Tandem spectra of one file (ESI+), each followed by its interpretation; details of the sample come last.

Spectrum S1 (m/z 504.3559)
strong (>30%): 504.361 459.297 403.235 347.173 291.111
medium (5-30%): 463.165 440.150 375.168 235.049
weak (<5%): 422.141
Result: No confident match or formula. Observed at 704 s.

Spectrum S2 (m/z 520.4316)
strong (>30%): 177.052 [C10H9O3+]
medium (5-30%): 520.438 233.114 [C14H17O3+] 213.073 195.063 [C10H11O4+] 149.058 [C9H9O2+]
weak (<5%): 205.119 [C13H17O2+]
Result: C32H58NO4+; most likely C32H54O4 as [M+NH4]+. No structure assigned. Estimated probability 0.94. Observed at 718 s.

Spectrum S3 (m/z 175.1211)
strong (>30%): 175.121 [C11H15N2+ (precursor)] 146.082 [C9H10N2+•]
medium (5-30%): 160.098 [C10H12N2+•]
weak (<5%): 159.090 [C10H11N2+] 147.090 [C9H11N2+]
Result: C11H15N2+; most likely C11H14N2 as [M+H]+. No structure assigned. Estimated probability 0.91. Observed at 712 s.
Candidates, with the chance of each: 6-methyl-2-propyl-1H-benzimidazole, CCCc1nc2ccc(C)cc2[nH]1 as [M+H]+: 0.19; 1-ethyl-2,3-dimethylbenzimidazol-3-ium, CCn1c(C)[n+](C)c2ccccc21 as [M]+: 0.03; other: 0.78

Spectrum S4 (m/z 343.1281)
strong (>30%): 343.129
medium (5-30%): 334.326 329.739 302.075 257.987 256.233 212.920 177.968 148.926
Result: Unassigned. Observed at 719 s.

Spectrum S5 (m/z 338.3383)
strong (>30%): 338.338 [C22H44NO+ (precursor)] 321.311 [C22H41O+]
medium (5-30%): 303.301 [C22H39+] 163.146 [C12H19+] 149.131 [C11H17+] 128.105 [C7H14NO+]
weak (<5%): 191.177 184.167 [C11H22NO+] 177.162 [C13H21+] 156.136 [C9H18NO+] 153.126 [C10H17O+] 142.121 [C8H16NO+] 135.115 [C10H15+] 121.100 [C9H13+]
Result: Composition C22H44NO+; not identified further. Estimated probability 1.00. Observed at 726 s.

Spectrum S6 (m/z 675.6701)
strong (>30%): 338.338 [C22H44NO+]
medium (5-30%): 321.311 [C22H41O+] 303.301 [C22H39+]
Result: Composition C44H87N2O2+; not identified further. Estimated probability 0.98. Observed at 727 s.

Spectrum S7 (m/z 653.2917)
strong (>30%): 653.290 [C37H41N4O7+ (precursor)] 579.254 [C34H35N4O5+]
medium (5-30%): 621.265 [C36H37N4O6+] 594.277 535.265 [C33H35N4O3+] 503.239 [C32H31N4O2+] 480.247 [C32H34NO3+] 465.223 [C29H29N4O2+]
weak (<5%): 593.270 [C35H37N4O5+] 561.244 [C34H33N4O4+] 551.261
Result: C37H41N4O7+; most likely C37H40N4O7 as [M+H]+. No structure assigned. Likely class: Tetrapyrroles and derivatives. Estimated probability 0.96. Observed at 696 s.
Candidates for C37H40N4O7 [M+H]+, with the chance of each: C=Cc1c(C)c2cc3nc(c4c5nc(cc6[nH]c(cc1[nH]2)c(C)c6CC)C(C)=C5C(=O)OC4(OC)C(=O)OC)C(CCC(=O)OC)C3C: 0.30; C=Cc1c2[nH]c(c1C)C=C1N=C(C(=C(O)C(=O)OC)C3=NC(=CC4=NC(=C2)C(C)=C4CC)C(C)=C3C(=O)OC)C(CCC(=O)OC)C1C: 0.24; CCC1=C(C=O)c2cc3[nH]c(cc4nc(c5c6[nH]c(cc1n2)c(C)c6C(=O)C5(OC)C(=O)OC)C(CCC(=O)OC)C4C)c(C)c3CC (in silico): 0.03; other: 0.43

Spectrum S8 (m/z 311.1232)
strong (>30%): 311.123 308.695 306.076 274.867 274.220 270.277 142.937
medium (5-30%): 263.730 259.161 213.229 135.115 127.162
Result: Unassigned. Observed at 723 s.

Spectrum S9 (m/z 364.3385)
strong (>30%): 347.311 [C20H43O4+] 151.095 [C6H15O4+]
medium (5-30%): 328.259 148.036 133.084 130.085
Result: C20H46NO4+; most likely C20H42O4 as [M+NH4]+. No structure assigned. Estimated probability 0.93. Observed at 669 s.
Candidates for C20H42O4 [M+NH4]+, with the chance of each: 2-[2-(2-tetradecoxyethoxy)ethoxy]ethanol, CCCCCCCCCCCCCCOCCOCCOCCO: 0.45; CCC(C)CCCCCCCCCCOCCOCCOCCO (in silico): 0.03; other: 0.52

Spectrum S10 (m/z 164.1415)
strong (>30%): 164.141 [C11H18N+ (precursor)]
medium (5-30%): 149.118 [C10H15N+•] 135.103 [C9H13N+•]
weak (<5%): 148.110 [C10H14N+] 134.095 [C9H12N+] 122.095 [C8H12N+] 121.087 [C8H11N+•]
Result: C11H18N+; most likely C11H17N as [M+H]+. No structure assigned. Estimated probability 0.97. Observed at 728 s.

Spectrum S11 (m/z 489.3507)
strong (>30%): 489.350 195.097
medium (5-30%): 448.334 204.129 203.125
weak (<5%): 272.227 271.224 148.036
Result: Unassigned. Observed at 692 s.

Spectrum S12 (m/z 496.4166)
strong (>30%): 283.172 [C12H27O7+] 133.084
medium (5-30%): 496.416 [C26H58NO7+ (precursor)] 239.146 [C10H23O6+] 177.110
weak (<5%): 195.120 [C8H19O5+]
Result: C26H58NO7+; most likely C26H54O7 as [M+NH4]+. No structure assigned. Estimated probability 0.94. Observed at 658 s.
Candidates for C26H54O7 [M+NH4]+, with the chance of each: 3,6,9,12,15,18-Hexaoxadotriacontan-1-ol, CCCCCCCCCCCCCCOCCOCCOCCOCCOCCOCCO: 0.43; CCCCCCCCCCCCC(C)OCCOCCOCCOCCOCCOCCO (in silico): 0.07; other: 0.50

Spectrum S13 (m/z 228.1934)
strong (>30%): 193.156 [C13H21O+] 175.146 [C13H19+] 133.100 [C10H13+]
medium (5-30%): 228.193 [C13H26NO2+ (precursor)] 211.167 [C13H23O2+] 210.183 [C13H24NO+] 165.162 [C12H21+] 151.146 [C11H19+] 149.131 [C11H17+] 147.115 [C11H15+] 137.094 135.115 [C10H15+] 123.115 [C9H15+] 121.099 [C9H13+]
Result: Composition C13H26NO2+; not identified further. Estimated probability 1.00. Observed at 664 s.

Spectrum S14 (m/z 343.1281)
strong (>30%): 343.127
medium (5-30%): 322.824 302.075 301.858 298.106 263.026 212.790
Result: Unassigned. Observed at 725 s.

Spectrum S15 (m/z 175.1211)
strong (>30%): 175.121 [C11H15N2+ (precursor)] 146.082 [C9H10N2+•]
medium (5-30%): 160.098 [C10H12N2+•]
weak (<5%): 159.090 [C10H11N2+] 147.090 [C9H11N2+]
Result: C11H15N2+; most likely C11H14N2 as [M+H]+. No structure assigned. Estimated probability 0.91. Observed at 671 s.
Candidates, with the chance of each: 6-methyl-2-propyl-1H-benzimidazole, CCCc1nc2ccc(C)cc2[nH]1 as [M+H]+: 0.19; 1-ethyl-2,3-dimethylbenzimidazol-3-ium, CCn1c(C)[n+](C)c2ccccc21 as [M]+: 0.03; other: 0.78

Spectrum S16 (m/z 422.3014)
strong (>30%): 422.300 [C28H40NO2+ (precursor)] 404.290 [C28H38NO+] 376.295 [C27H38N+]
Result: Composition C28H40NO2+; not identified further. Estimated probability 0.92. Observed at 689 s.

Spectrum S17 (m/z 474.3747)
strong (>30%): 285.239 [C17H33O3+] 271.223 [C16H31O3+] 253.213 [C16H29O2+] 235.203 [C16H27O+] 217.193 [C16H25+] 189.110 [C9H17O4+]
medium (5-30%): 433.308 407.347 375.322 [C25H43O2+] 267.228 [C17H31O2+] 173.115 [C9H17O3+] 159.100 [C8H15O3+] 157.084 [C8H13O3+] 121.100 [C9H13+]
Result: C26H52NO6+; most likely C26H48O6 as [M+NH4]+. No structure assigned. Estimated probability 0.92. Observed at 682 s.

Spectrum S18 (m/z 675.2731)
strong (>30%): 675.272 [C37H40N4NaO7+ (precursor)]
medium (5-30%): 647.277 [C36H40N4NaO6+] 643.246 [C36H36N4NaO6+] 615.251 [C35H36N4NaO5+] 601.236 588.263 587.257 584.233
weak (<5%): 593.269 [C35H37N4O5+] 585.241 573.240 [C33H34N4NaO4+] 572.234 565.273 529.252
Result: C37H40N4NaO7+; most likely C37H40N4O7 as [M+Na]+. No structure assigned. Likely class: Tetrapyrroles and derivatives. Estimated probability 0.92. Observed at 698 s.
Candidates for C37H40N4O7 [M+Na]+, with the chance of each: C=Cc1c(C)c2cc3nc(c4c5nc(cc6[nH]c(cc1[nH]2)c(C)c6CC)C(C)=C5C(=O)OC4(OC)C(=O)OC)C(CCC(=O)OC)C3C: 0.15; C=Cc1c(C)c2cc3nc(c(C(=O)C(=O)OC)c4nc(cc5[nH]c(cc1[nH]2)c(C)c5CC)C(C)=C4C(=O)OC)C(CCC(=O)OC)C3C (in silico): 0.04; other: 0.81

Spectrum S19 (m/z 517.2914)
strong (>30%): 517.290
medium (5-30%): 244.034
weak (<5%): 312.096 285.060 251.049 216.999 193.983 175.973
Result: Unassigned. Observed at 724 s.

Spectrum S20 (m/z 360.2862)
strong (>30%): 360.285 [C23H38NO2+ (precursor)] 328.260 [C22H34NO+] 300.265 [C21H34N+]
medium (5-30%): 310.249 [C22H32N+]
Result: Composition C23H38NO2+; not identified further. Estimated probability 0.99. Observed at 695 s.

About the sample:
Acquired on: Orbitrap Fusion
Preparation in this study: Positive mode LC-MS/MS on an Orbitrap Fusion; MS2 acquisition.
Run details: method: positive mode, MS2, Orbitrap Fusion
Dataset: DOM Interlab-LCMS 2021 - lab20
Tags: Marine DOM, algal extracts, interlab study
Accession: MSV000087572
